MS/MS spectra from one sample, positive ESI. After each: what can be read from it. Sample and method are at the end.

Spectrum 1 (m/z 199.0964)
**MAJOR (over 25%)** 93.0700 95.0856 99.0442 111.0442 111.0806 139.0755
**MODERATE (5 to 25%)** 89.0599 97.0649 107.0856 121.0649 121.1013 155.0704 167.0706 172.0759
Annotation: The ion is C10H15O4+. Confidence 1.00. RT 294 s.
Peak formulas, by exact mass: 89.0599 = C4H9O2+ (C6H6O2 lost) | 93.0700 = C7H9+ (C3H6O4 lost) | 95.0856 = C7H11+ (C3H4O4 lost) | 97.0649 = C6H9O+ (C4H6O3 lost) | 99.0442 = C5H7O2+ (C5H8O2 lost) | 107.0856 = C8H11+ (C2H4O4 lost) | 111.0442 = C6H7O2+ (C4H8O2 lost) | 111.0806 = C7H11O+ (C3H4O3 lost) | 121.0649 = C8H9O+ (C2H6O3 lost) | 121.1013 = C9H13+ (CH2O4 lost) | 139.0755 = C8H11O2+ (C2H4O2 lost) | 155.0704 = C8H11O3+ (C2H4O lost) | 167.0706 = C9H11O3+ (CH4O lost)

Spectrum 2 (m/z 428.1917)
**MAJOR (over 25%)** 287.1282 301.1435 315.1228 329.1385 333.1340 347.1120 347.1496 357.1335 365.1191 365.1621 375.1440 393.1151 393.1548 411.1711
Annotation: Likely formula C20H26O9 ([M+NH4]+, ion C20H30NO9+). Confidence 0.98. RT 294 s.
Peak formulas, by exact mass: 287.1282 = C17H19O4+ (C3H11NO5 lost) | 301.1435 = C18H21O4+ (C2H9NO5 lost) | 315.1228 = C18H19O5+ (C2H11NO4 lost) | 329.1385 = C19H21O5+ (CH9NO4 lost) | 333.1340 = C18H21O6+ (C2H9NO3 lost) | 347.1120 = C18H19O7+ (C2H11NO2 lost) | 347.1496 = C19H23O6+ (CH7NO3 lost) | 357.1335 = C20H21O6+ (H9NO3 lost) | 375.1440 = C20H23O7+ (2 H2O + NH3 lost) | 393.1548 = C20H25O8+ (H2O + NH3 lost)

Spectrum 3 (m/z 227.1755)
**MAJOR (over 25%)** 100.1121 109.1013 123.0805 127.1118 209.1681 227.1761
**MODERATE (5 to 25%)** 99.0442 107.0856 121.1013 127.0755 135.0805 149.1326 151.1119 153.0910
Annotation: The ion is C12H23N2O2+. Confidence 0.93. RT 295 s.
Peak formulas, by exact mass: 99.0442 = C5H7O2+ (C7H16N2 lost) | 100.1121 = C6H14N+ (C6H9NO2 lost) | 107.0856 = C8H11+ (C4H12N2O2 lost) | 109.1013 = C8H13+ (C4H10N2O2 lost) | 121.1013 = C9H13+ (C3H10N2O2 lost) | 123.0805 = C8H11O+ (C4H12N2O lost) | 127.0755 = C7H11O2+ (C5H12N2 lost) | 127.1118 = C8H15O+ (C4H8N2O lost) | 135.0805 = C9H11O+ (C3H12N2O lost) | 149.1326 = C11H17+ (CH6N2O2 lost) | 151.1119 = C10H15O+ (C2H8N2O lost) | 153.0910 = C9H13O2+ (C3H10N2 lost) | 227.1761 = C12H23N2O2+ precursor

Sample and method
Source given for the study: environmental samples
Instrument: Q Exactive
Material: reef water dissolved organic matter
Setting: coral reef
Project: Moorea2021 Diel PearlJam Recharge
Tags: Coral reefs, DOM
